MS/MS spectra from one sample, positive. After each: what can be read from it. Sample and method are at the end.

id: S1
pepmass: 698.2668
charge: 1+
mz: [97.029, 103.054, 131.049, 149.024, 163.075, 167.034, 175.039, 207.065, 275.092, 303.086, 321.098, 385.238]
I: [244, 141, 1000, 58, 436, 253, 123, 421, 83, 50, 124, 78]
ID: Ion C32H44NO16+, likely [M+NH4]+ of C32H40O16; structure open. Retention 2.6 min.
Peak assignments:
  385.238 C24H33O4+
  321.098 C16H17O7+
  303.086 C16H15O6+
  275.092 C15H15O5+
  207.065 C11H11O4+
  175.039 C10H7O3+
  167.034 C8H7O4+
  163.075 C10H11O2+
  149.024 C8H5O3+
  131.049 C9H7O+
  103.054 C8H7+
  97.029 C5H5O2+

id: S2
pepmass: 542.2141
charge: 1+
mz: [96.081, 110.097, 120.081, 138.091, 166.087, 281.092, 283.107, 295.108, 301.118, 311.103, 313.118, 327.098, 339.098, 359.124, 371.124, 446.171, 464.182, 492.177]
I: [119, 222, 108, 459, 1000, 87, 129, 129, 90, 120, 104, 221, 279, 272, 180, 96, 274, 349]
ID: Ion C27H32N3O9+, likely [M+H]+ of C27H31N3O9; structure open. Retention 2.7 min.
Peak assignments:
  492.177 C26H26N3O7+ (CH6O2 lost)
  464.182 C25H26N3O6+ (C2H6O3 lost)
  446.171 C25H24N3O5+ (C2H8O4 lost)
  371.124 C19H19N2O6+ (C8H13NO3 lost)
  359.124 C18H19N2O6+ (C9H13NO3 lost)
  339.098 C18H15N2O5+
  327.098 C17H15N2O5+
  313.118 C17H17N2O4+
  311.103 C17H15N2O4+
  301.118 C16H17N2O4+
  295.108 C17H15N2O3+
  283.107 C16H15N2O3+
  281.092 C16H13N2O3+
  166.087 C9H12NO2+
  138.091 C8H12NO+
  120.081 C8H10N+
  110.097 C7H12N+
  96.081 C6H10N+

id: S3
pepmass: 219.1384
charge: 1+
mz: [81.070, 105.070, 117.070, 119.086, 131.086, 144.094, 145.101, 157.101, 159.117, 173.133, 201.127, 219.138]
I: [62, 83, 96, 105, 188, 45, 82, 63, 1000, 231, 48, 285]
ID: Ion formula C14H19O2+; adduct and structure open. Retention 3.4 min.
Peak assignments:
  219.138 C14H19O2+ (precursor)
  201.127 C14H17O+ (H2O lost)
  173.133 C13H17+ (CH2O2 lost)
  159.117 C12H15+ (C2H4O2 lost)
  157.101 C12H13+ (C2H6O2 lost)
  145.101 C11H13+ (C3H6O2 lost)
  131.086 C10H11+ (C4H8O2 lost)
  119.086 C9H11+ (C5H8O2 lost)
  117.070 C9H9+ (C5H10O2 lost)
  105.070 C8H9+ (C6H10O2 lost)
  81.070 C6H9+ (C8H10O2 lost)

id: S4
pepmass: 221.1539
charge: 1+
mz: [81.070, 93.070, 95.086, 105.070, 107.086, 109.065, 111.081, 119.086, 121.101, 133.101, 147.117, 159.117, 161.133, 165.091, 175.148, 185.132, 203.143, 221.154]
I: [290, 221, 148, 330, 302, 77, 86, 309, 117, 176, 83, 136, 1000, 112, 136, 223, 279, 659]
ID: Ion formula C14H21O2+; adduct and structure open. Retention 3.4 min.
Peak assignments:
  221.154 C14H21O2+ (precursor)
  203.143 C14H19O+ (H2O lost)
  185.132 C14H17+ (2 H2O lost)
  175.148 C13H19+ (CH2O2 lost)
  165.091 C10H13O2+ (C4H8 lost)
  161.133 C12H17+ (C2H4O2 lost)
  159.117 C12H15+ (C2H6O2 lost)
  147.117 C11H15+ (C3H6O2 lost)
  133.101 C10H13+ (C4H8O2 lost)
  121.101 C9H13+ (C5H8O2 lost)
  119.086 C9H11+ (C5H10O2 lost)
  111.081 C7H11O+ (C7H10O lost)
  109.065 C7H9O+ (C7H12O lost)
  107.086 C8H11+ (C6H10O2 lost)
  105.070 C8H9+ (C6H12O2 lost)
  95.086 C7H11+ (C7H10O2 lost)
  93.070 C7H9+ (C7H12O2 lost)
  81.070 C6H9+ (C8H12O2 lost)

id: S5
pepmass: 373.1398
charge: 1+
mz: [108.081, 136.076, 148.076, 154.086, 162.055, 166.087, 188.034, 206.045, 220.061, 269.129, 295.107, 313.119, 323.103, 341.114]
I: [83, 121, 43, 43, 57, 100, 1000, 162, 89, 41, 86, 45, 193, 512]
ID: Tentative composition C19H21N2O6+. Retention 3.1 min.
Peak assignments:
  341.114 C18H17N2O5+ (CH4O lost)
  323.103 C18H15N2O4+ (CH6O2 lost)
  313.119 C17H17N2O4+ (C2H4O2 lost)
  295.107 C17H15N2O3+ (C2H6O3 lost)
  269.129 C16H17N2O2+ (C3H4O4 lost)
  220.061 C11H10NO4+ (C8H11NO2 lost)
  206.045 C10H8NO4+ (C9H13NO2 lost)
  188.034 C10H6NO3+ (C9H15NO3 lost)
  166.087 C9H12NO2+
  162.055 C9H8NO2+
  154.086 C8H12NO2+
  148.076 C9H10NO+
  136.076 C8H10NO+
  108.081 C7H10N+

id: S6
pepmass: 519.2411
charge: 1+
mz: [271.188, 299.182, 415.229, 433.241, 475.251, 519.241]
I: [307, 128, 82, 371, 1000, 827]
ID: Ion C22H40NaO12+, likely [M+Na]+ of C22H40O12; structure open. Retention 3.5 min.
Peak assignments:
  519.241 C22H40NaO12+ (precursor)
  475.251 C21H40NaO10+ (CO2 lost)
  433.241 C19H38NaO9+ (C3H2O3 lost)
  415.229 C19H36NaO8+ (C3H4O4 lost)
  299.182 C14H28NaO5+
  271.188 C13H28NaO4+

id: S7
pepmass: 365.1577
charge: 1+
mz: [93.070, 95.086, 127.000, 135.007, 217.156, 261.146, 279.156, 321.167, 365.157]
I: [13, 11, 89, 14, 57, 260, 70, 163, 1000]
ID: Ion C17H26NaO7+, likely [M+Na]+ of C17H26O7; structure open. Retention 3.5 min.
Peak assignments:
  365.157 C17H26NaO7+ (precursor)
  321.167 C16H26NaO5+ (CO2 lost)
  279.156 C14H24NaO4+ (C3H2O3 lost)
  261.146 C14H22NaO3+ (C3H4O4 lost)
  217.156 C13H22NaO+ (C4H4O6 lost)
  127.000 C3H4NaO4+
  95.086 C7H11+
  93.070 C7H9+

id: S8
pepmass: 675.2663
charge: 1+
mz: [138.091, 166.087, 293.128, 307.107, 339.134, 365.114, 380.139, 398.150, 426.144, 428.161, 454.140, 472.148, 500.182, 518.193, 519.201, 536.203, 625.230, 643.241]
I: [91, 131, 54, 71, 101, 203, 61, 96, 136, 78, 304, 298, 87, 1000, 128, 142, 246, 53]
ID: Ion C35H39N4O10+, likely [M+H]+ of C35H38N4O10; structure open. Class: Tetrapyrroles and derivatives. Retention 3.2 min.
Peak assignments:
  643.241 C34H35N4O9+ (CH4O lost)
  625.230 C34H33N4O8+ (CH6O2 lost)
  536.203 C28H30N3O8+ (C7H9NO2 lost)
  519.201 C30H31O8+ (C5H8N4O2 lost)
  518.193 C28H28N3O7+ (C7H11NO3 lost)
  500.182 C28H26N3O6+ (C7H13NO4 lost)
  472.148 C23H24N2O9+•
  454.140 C26H20N3O5+
  428.161 C25H22N3O4+
  426.144 C25H20N3O4+
  398.150 C24H20N3O3+
  380.139 C24H18N3O2+
  365.114 C20H17N2O5+
  339.134 C19H19N2O4+
  307.107 C18H15N2O3+
  293.128 C18H17N2O2+
  166.087 C9H12NO2+
  138.091 C8H12NO+

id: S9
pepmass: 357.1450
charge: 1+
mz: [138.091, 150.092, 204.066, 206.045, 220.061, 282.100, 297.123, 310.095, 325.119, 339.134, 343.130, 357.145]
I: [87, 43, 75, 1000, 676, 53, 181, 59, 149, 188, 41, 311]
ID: Ion formula C19H21N2O5+; adduct and structure open. Retention 3.7 min.
Peak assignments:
  357.145 C19H21N2O5+ (precursor)
  343.130 C18H19N2O5+ (CH2 lost)
  339.134 C19H19N2O4+ (H2O lost)
  325.119 C18H17N2O4+ (CH4O lost)
  297.123 C17H17N2O3+ (C2H4O2 lost)
  220.061 C11H10NO4+ (C8H11NO lost)
  206.045 C10H8NO4+ (C9H13NO lost)
  204.066 C11H10NO3+ (C8H11NO2 lost)
  150.092 C9H12NO+
  138.091 C8H12NO+

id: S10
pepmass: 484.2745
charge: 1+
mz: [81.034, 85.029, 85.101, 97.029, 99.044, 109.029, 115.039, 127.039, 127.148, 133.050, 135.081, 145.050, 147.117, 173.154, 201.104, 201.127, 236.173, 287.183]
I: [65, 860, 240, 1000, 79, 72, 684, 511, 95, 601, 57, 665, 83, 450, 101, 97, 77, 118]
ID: Ion C21H42NO11+, likely [M+NH4]+ of C21H38O11; structure open. Class: Fatty Acyls. Retention 3.3 min.
Peak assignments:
  201.127 C14H17O+
  173.154 C10H21O2+
  147.117 C11H15+
  145.050 C6H9O4+
  135.081 C9H11O+
  133.050 C5H9O4+
  127.148 C9H19+
  127.039 C6H7O3+
  115.039 C5H7O3+
  109.029 C6H5O2+
  99.044 C5H7O2+
  97.029 C5H5O2+
  85.101 C6H13+
  85.029 C4H5O2+
  81.034 C5H5O+

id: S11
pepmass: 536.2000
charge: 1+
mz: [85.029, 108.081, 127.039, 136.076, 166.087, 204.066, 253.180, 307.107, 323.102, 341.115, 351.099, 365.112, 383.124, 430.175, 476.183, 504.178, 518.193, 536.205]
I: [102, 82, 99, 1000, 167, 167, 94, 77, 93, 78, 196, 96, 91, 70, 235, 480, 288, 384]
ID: Ion C28H30N3O8+, likely [M+H]+ of C28H29N3O8; structure open. Retention 3.2 min.
Peak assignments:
  536.205 C28H30N3O8+ (precursor)
  518.193 C28H28N3O7+ (H2O lost)
  504.178 C27H26N3O7+ (CH4O lost)
  476.183 C26H26N3O6+ (C2H4O2 lost)
  383.124 C20H19N2O6+ (C8H11NO2 lost)
  365.112 C20H17N2O5+ (C8H13NO3 lost)
  351.099 C19H15N2O5+ (C9H15NO3 lost)
  341.115 C18H17N2O5+ (C10H13NO3 lost)
  323.102 C18H15N2O4+
  307.107 C18H15N2O3+
  204.066 C11H10NO3+
  166.087 C9H12NO2+
  136.076 C8H10NO+
  127.039 C6H7O3+
  108.081 C7H10N+
  85.029 C4H5O2+

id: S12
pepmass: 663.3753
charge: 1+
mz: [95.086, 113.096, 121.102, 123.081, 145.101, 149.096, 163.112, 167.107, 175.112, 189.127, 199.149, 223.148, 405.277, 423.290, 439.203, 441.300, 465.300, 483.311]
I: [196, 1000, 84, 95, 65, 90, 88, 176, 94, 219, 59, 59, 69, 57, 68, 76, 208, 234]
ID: Ion formula C36H55O11+; adduct and structure open. Class: Steroids and steroid derivatives. Retention 3.8 min.
Peak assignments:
  483.311 C30H43O5+ (C6H12O6 lost)
  465.300 C30H41O4+ (C6H14O7 lost)
  441.300 C28H41O4+
  423.290 C28H39O3+
  223.148 C17H19+
  199.149 C15H19+
  189.127 C13H17O+
  175.112 C12H15O+
  167.107 C10H15O2+
  163.112 C11H15O+
  149.096 C10H13O+
  145.101 C11H13+
  123.081 C8H11O+
  121.102 C9H13+
  113.096 C7H13O+
  95.086 C7H11+

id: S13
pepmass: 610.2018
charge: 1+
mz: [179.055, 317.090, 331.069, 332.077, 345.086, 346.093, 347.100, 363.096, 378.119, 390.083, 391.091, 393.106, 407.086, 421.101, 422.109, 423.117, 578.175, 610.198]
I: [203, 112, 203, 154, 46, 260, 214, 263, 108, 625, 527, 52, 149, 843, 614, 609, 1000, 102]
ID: Ion formula C28H33N3NaO11+; adduct and structure open. This ion alone may not settle the call. Retention 2.7 min.
Peak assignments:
  610.198 C28H33N3NaO11+ (precursor)
  578.175 C27H29N3NaO10+ (CH4O lost)
  423.117 C20H20N2NaO7+ (C8H13NO4 lost)
  422.109 C19H20NO10+ (C9H13N2NaO lost)
  421.101 C20H18N2NaO7+ (C8H15NO4 lost)
  407.086 C19H16N2NaO7+
  393.106 C19H18N2NaO6+
  391.091 C19H16N2NaO6+
  390.083 C18H16NO9+
  378.119 C18H20NO8+
  363.096 C18H16N2NaO5+
  347.100 C18H16N2NaO4+
  346.093 C17H16NO7+
  332.077 C16H14NO7+
  331.069 C17H12N2NaO4+
  317.090 C17H14N2NaO3+
  179.055 C6H11O6+

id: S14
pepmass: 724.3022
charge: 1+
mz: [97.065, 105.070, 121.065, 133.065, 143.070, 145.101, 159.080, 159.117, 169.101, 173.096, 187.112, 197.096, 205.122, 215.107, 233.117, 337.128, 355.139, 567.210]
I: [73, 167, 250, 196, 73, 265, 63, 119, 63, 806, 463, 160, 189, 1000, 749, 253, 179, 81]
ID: Tentative composition C31H50NO18+. Retention 3.0 min.
Peak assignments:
  355.139 C17H23O8+
  337.128 C17H21O7+
  233.117 C14H17O3+
  215.107 C14H15O2+
  205.122 C13H17O2+
  197.096 C14H13O+
  187.112 C13H15O+
  173.096 C12H13O+
  169.101 C13H13+
  159.117 C12H15+
  159.080 C11H11O+
  145.101 C11H13+
  143.070 C7H11O3+
  133.065 C9H9O+
  121.065 C8H9O+
  105.070 C8H9+
  97.065 C6H9O+

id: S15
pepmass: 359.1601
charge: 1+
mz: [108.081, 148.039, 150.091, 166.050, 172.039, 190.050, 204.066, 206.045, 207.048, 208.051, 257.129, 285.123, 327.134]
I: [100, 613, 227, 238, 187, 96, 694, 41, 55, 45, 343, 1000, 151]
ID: Ion C19H23N2O5+, likely [M+H]+ of C19H22N2O5; structure open. Retention 3.6 min.
Peak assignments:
  327.134 C18H19N2O4+ (CH4O lost)
  285.123 C16H17N2O3+ (C3H6O2 lost)
  257.129 C15H17N2O2+ (C4H6O3 lost)
  206.045 C10H8NO4+ (C9H15NO lost)
  204.066 C11H10NO3+ (C8H13NO2 lost)
  190.050 C10H8NO3+ (C9H15NO2 lost)
  172.039 C10H6NO2+ (C9H17NO3 lost)
  166.050 C8H8NO3+ (C11H15NO2 lost)
  150.091 C9H12NO+
  148.039 C8H6NO2+
  108.081 C7H10N+

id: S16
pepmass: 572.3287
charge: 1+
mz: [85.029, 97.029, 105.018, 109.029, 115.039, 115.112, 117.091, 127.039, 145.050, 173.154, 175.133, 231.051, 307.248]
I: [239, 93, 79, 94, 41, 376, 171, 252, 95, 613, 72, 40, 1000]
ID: Ion C25H50NO13+, likely [M+NH4]+ of C25H46O13; structure open. Retention 3.8 min.
Peak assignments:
  307.248 C16H35O5+
  231.051 C9H11O7+
  175.133 C9H19O3+
  173.154 C10H21O2+
  145.050 C6H9O4+
  127.039 C6H7O3+
  117.091 C6H13O2+
  115.112 C7H15O+
  115.039 C5H7O3+
  109.029 C6H5O2+
  105.018 C3H5O4+
  97.029 C5H5O2+
  85.029 C4H5O2+

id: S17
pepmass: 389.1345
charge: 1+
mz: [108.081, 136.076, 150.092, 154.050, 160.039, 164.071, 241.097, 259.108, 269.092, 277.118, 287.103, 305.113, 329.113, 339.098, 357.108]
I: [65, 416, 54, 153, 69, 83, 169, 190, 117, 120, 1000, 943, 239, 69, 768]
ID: Ion C19H21N2O7+, likely [M+H]+ of C19H20N2O7; structure open. Retention 3.3 min.
Peak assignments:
  357.108 C18H17N2O6+ (CH4O lost)
  339.098 C18H15N2O5+ (CH6O2 lost)
  329.113 C17H17N2O5+ (C2H4O2 lost)
  305.113 C15H17N2O5+ (C4H4O2 lost)
  287.103 C15H15N2O4+ (C4H6O3 lost)
  277.118 C14H17N2O4+ (C5H4O3 lost)
  269.092 C15H13N2O3+ (C4H8O4 lost)
  259.108 C14H15N2O3+ (C5H6O4 lost)
  241.097 C14H13N2O2+ (C5H8O5 lost)
  164.071 C9H10NO2+
  160.039 C9H6NO2+
  154.050 C7H8NO3+
  150.092 C9H12NO+
  136.076 C8H10NO+
  108.081 C7H10N+

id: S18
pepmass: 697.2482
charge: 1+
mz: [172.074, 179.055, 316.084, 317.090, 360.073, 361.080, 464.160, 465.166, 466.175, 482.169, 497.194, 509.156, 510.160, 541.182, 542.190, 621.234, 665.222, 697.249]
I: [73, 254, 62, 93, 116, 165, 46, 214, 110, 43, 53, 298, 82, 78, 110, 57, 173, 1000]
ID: Ion C35H38N4NaO10+, likely [M+Na]+ of C35H38N4O10; structure open. Class: Tetrapyrroles and derivatives. Retention 3.4 min.
Peak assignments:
  697.249 C35H38N4NaO10+ (precursor)
  665.222 C34H34N4NaO9+ (CH4O lost)
  542.190 C28H29N3NaO7+ (C7H9NO3 lost)
  482.169 C26H25N3NaO5+
  360.073 C17H14NO8+
  317.090 C17H14N2NaO3+
  316.084 C20H11N3Na+
  179.055 C6H11O6+
  172.074 C9H11NNaO+

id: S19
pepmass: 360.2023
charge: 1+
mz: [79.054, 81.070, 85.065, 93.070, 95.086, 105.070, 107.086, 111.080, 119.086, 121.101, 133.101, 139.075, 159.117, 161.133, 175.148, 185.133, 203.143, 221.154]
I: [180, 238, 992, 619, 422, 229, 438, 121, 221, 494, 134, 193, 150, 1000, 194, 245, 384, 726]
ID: Ion C17H30NO7+, likely [M+NH4]+ of C17H26O7; structure open. This ion alone may not settle the call. Retention 3.5 min.
Peak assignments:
  221.154 C14H21O2+ (C3H9NO5 lost)
  203.143 C14H19O+ (C3H11NO6 lost)
  185.133 C14H17+ (C3H13NO7 lost)
  175.148 C13H19+ (C4H11NO7 lost)
  161.133 C12H17+ (C5H13NO7 lost)
  159.117 C12H15+
  139.075 C8H11O2+
  133.101 C10H13+
  121.101 C9H13+
  119.086 C9H11+
  111.080 C7H11O+
  107.086 C8H11+
  105.070 C8H9+
  95.086 C7H11+
  93.070 C7H9+
  85.065 C5H9O+
  81.070 C6H9+
  79.054 C6H7+

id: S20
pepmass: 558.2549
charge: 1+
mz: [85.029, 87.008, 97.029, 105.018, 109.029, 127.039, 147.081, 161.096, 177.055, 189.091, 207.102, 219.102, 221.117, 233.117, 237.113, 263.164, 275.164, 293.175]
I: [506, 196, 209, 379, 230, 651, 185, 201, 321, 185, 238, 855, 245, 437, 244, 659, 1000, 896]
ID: Ion C26H40NO12+, likely [M+NH4]+ of C26H36O12; structure open. Retention 3.8 min.
Peak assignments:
  293.175 C17H25O4+
  275.164 C17H23O3+
  263.164 C16H23O3+
  237.113 C13H17O4+
  233.117 C14H17O3+
  221.117 C13H17O3+
  219.102 C13H15O3+
  207.102 C12H15O3+
  189.091 C12H13O2+
  177.055 C10H9O3+
  161.096 C11H13O+
  147.081 C10H11O+
  127.039 C6H7O3+
  109.029 C6H5O2+
  105.018 C3H5O4+
  97.029 C5H5O2+
  87.008 C3H3O3+
  85.029 C4H5O2+

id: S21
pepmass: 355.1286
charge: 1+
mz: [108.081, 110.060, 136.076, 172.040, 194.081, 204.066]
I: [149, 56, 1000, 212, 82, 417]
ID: Tentative composition C19H19N2O5+. This ion alone may not settle the call. Retention 3.3 min.
Peak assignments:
  204.066 C11H10NO3+ (C8H9NO2 lost)
  194.081 C10H12NO3+ (C9H7NO2 lost)
  172.040 C10H6NO2+ (C9H13NO3 lost)
  136.076 C8H10NO+
  110.060 C6H8NO+
  108.081 C7H10N+

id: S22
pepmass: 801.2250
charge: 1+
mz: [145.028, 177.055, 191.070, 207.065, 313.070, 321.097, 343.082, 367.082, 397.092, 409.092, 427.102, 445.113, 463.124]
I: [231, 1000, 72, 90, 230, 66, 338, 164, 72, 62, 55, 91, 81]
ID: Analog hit: a known compound | COc1cc(C=CC(=O)OC2C(c3c(O)cc4oc(-c5ccc(O)c(OC)c5)cc(=O)c4c3O)OC(CO)C(O)C2OC2OC(CO)C(O)C(O)C2OC2OC(CO)C(O)C(O)C2O)ccc1O | [M+H]+ | delta -162.0528 | -C6H10O5. That gives C38H40O19 ([M+H]+). The formula is firmer than the structure. Retention 2.6 min.
Peak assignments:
  463.124 C22H23O11+
  445.113 C22H21O10+
  427.102 C22H19O9+
  409.092 C22H17O8+
  367.082 C20H15O7+
  343.082 C18H15O7+
  321.097 C16H17O7+
  313.070 C17H13O6+
  177.055 C10H9O3+
  145.028 C9H5O2+

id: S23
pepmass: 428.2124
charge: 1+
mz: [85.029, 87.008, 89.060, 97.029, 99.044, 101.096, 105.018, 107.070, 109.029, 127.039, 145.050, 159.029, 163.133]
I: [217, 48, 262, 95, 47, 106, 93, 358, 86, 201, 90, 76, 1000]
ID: Ion C17H34NO11+, likely [M+NH4]+ of C17H30O11; structure open. Class: Organooxygen compounds. Retention 2.6 min.
Peak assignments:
  163.133 C8H19O3+
  159.029 C6H7O5+
  145.050 C6H9O4+
  127.039 C6H7O3+
  109.029 C6H5O2+
  107.070 C4H11O3+
  105.018 C3H5O4+
  101.096 C6H13O+
  99.044 C5H7O2+
  97.029 C5H5O2+
  89.060 C4H9O2+
  87.008 C3H3O3+
  85.029 C4H5O2+
Candidates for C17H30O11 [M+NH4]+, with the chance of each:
  CCCCOCCOCCOC1OC(COC(=O)CC(=O)O)C(O)C(O)C1O (in silico), p=0.22
  none of these, p=0.78

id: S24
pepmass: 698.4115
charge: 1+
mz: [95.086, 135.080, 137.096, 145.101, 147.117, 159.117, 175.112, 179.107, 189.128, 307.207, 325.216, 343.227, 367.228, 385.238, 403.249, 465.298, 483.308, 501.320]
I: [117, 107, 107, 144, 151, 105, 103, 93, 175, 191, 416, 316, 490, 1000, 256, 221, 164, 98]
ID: Ion C36H60NO12+, likely [M+NH4]+ of C36H56O12; structure open. Class: Steroids and steroid derivatives. Retention 3.1 min.
Peak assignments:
  501.320 C30H45O6+ (C6H15NO6 lost)
  403.249 C24H35O5+
  385.238 C24H33O4+
  367.228 C24H31O3+
  343.227 C22H31O3+
  325.216 C22H29O2+
  189.128 C13H17O+
  179.107 C11H15O2+
  175.112 C12H15O+
  159.117 C12H15+
  147.117 C11H15+
  145.101 C11H13+
  137.096 C9H13O+
  135.080 C9H11O+
  95.086 C7H11+
Candidates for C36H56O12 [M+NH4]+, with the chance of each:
  CC(C)(O)C=CC(O)C(C)(O)C1C(O)CC2(C)C3CC=C4C(CC(OC5OC(CO)C(O)C(O)C5O)C(=O)C4(C)C)C3(C)C(=O)CC12C (in silico), p=0.11
  CC1(C)C(=O)C(OC2OC(CO)C(O)C(O)C2O)CC2C1=CCC1C2(C)C(=O)CC2(C)C(C3(C)OC(C(C)(C)O)CC3O)C(O)CC12C, p=0.06
  CC(=CC1CC(C)(O)C2C(CC3(C)C4C(O)C=C5C(CC(OC6OC(CO)C(O)C(O)C6O)C(O)C5(C)C)C4(C)C(=O)CC23C)O1)CO, p=0.04
  none of these, p=0.79

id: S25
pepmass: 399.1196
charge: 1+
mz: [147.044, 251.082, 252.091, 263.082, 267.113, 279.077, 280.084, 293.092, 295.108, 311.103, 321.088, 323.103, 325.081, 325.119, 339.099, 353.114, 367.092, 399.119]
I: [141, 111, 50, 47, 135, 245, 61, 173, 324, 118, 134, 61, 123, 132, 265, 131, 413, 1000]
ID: Ion formula C20H19N2O7+; adduct and structure open. Retention 2.7 min.
Peak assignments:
  399.119 C20H19N2O7+ (precursor)
  367.092 C19H15N2O6+ (CH4O lost)
  353.114 C19H17N2O5+ (CH2O2 lost)
  339.099 C18H15N2O5+ (C2H4O2 lost)
  325.119 C18H17N2O4+ (C2H2O3 lost)
  325.081 C17H13N2O5+ (C3H6O2 lost)
  323.103 C18H15N2O4+ (C2H4O3 lost)
  321.088 C18H13N2O4+ (C2H6O3 lost)
  311.103 C17H15N2O4+ (C3H4O3 lost)
  295.108 C17H15N2O3+ (C3H4O4 lost)
  293.092 C17H13N2O3+ (C3H6O4 lost)
  280.084 C16H12N2O3+•
  279.077 C16H11N2O3+ (C4H8O4 lost)
  267.113 C16H15N2O2+ (C4H4O5 lost)
  263.082 C16H11N2O2+ (C4H8O5 lost)
  251.082 C15H11N2O2+ (C5H8O5 lost)
  147.044 C9H7O2+

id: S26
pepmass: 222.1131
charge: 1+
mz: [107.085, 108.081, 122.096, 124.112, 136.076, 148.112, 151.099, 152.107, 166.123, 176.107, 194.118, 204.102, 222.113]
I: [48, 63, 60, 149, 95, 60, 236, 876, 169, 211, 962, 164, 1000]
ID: Ion C12H16NO3+, likely [M+H]+ of C12H15NO3; structure open. Retention 3.9 min.
Peak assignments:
  222.113 C12H16NO3+ (precursor)
  204.102 C12H14NO2+ (H2O lost)
  194.118 C11H16NO2+ (CO lost)
  176.107 C11H14NO+ (CH2O2 lost)
  166.123 C10H16NO+ (C2O2 lost)
  152.107 C9H14NO+ (C3H2O2 lost)
  151.099 C9H13NO+•
  148.112 C10H14N+ (C2H2O3 lost)
  136.076 C8H10NO+ (C4H6O2 lost)
  124.112 C8H14N+ (C4H2O3 lost)
  122.096 C8H12N+ (C4H4O3 lost)
  108.081 C7H10N+ (C5H6O3 lost)
  107.085 C8H11+ (C4H5NO3 lost)

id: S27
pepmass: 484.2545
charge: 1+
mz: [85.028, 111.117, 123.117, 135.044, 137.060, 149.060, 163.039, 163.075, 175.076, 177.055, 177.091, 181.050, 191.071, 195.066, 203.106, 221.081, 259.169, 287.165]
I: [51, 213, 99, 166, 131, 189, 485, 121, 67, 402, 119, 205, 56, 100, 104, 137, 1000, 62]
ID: Ion C24H38NO9+, likely [M+NH4]+ of C24H34O9; structure open. Retention 3.8 min.
Peak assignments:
  287.165 C18H23O3+ (C6H15NO6 lost)
  259.169 C17H23O2+
  221.081 C12H13O4+
  203.106 C13H15O2+
  195.066 C10H11O4+
  191.071 C11H11O3+
  181.050 C9H9O4+
  177.091 C11H13O2+
  177.055 C10H9O3+
  175.076 C11H11O2+
  163.075 C10H11O2+
  163.039 C9H7O3+
  149.060 C9H9O2+
  137.060 C8H9O2+
  135.044 C8H7O2+
  123.117 C9H15+
  111.117 C8H15+
  85.028 C4H5O2+

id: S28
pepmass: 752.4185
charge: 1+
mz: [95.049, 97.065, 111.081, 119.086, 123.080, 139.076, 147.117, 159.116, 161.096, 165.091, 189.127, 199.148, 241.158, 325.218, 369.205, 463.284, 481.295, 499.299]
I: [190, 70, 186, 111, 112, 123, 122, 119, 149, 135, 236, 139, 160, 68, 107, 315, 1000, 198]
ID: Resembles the [M+NH4]+ spectrum of Cucurbitacin B 2-O-beta-D-glucoside (CC(=O)OC(C)(C)C=CC(=O)C(C)(O)C1C(O)CC2(C)C3CC=C4C(CC(OC5OC(CO)C(O)C(O)C5O)C(=O)C4(C)C)C3(C)C(=O)CC12C, m/z 738.4059); the precursor differs by +CH2. Ion C39H62NO13+, neutral C39H58O13. The formula is firmer than the structure. Retention 3.7 min.
Peak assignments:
  481.295 C30H41O5+
  325.218 C22H29O2+
  241.158 C17H21O+
  199.148 C15H19+
  189.127 C13H17O+
  161.096 C11H13O+
  159.116 C12H15+
  147.117 C11H15+
  139.076 C8H11O2+
  123.080 C8H11O+
  119.086 C9H11+
  111.081 C7H11O+
  97.065 C6H9O+
  95.049 C6H7O+

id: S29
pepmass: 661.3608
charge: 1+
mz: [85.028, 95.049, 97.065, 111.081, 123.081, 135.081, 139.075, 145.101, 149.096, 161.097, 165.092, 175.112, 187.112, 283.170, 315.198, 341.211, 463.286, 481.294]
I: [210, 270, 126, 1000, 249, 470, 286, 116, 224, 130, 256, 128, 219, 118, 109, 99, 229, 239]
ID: Ion formula C36H53O11+; adduct and structure open. Class: Steroids and steroid derivatives. Retention 2.9 min.
Peak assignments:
  481.294 C30H41O5+ (C6H12O6 lost)
  463.286 C30H39O4+ (C6H14O7 lost)
  341.211 C22H29O3+
  283.170 C19H23O2+
  187.112 C13H15O+
  175.112 C12H15O+
  165.092 C10H13O2+
  161.097 C11H13O+
  149.096 C10H13O+
  145.101 C11H13+
  139.075 C8H11O2+
  135.081 C9H11O+
  123.081 C8H11O+
  111.081 C7H11O+
  97.065 C6H9O+
  95.049 C6H7O+
  85.028 C4H5O2+

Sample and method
Organism: Cucumis melo
Acquired on: Q Exactive
Material: leaf 6
Treatment: Pseudomonas 3610
Dataset: bacterized plants
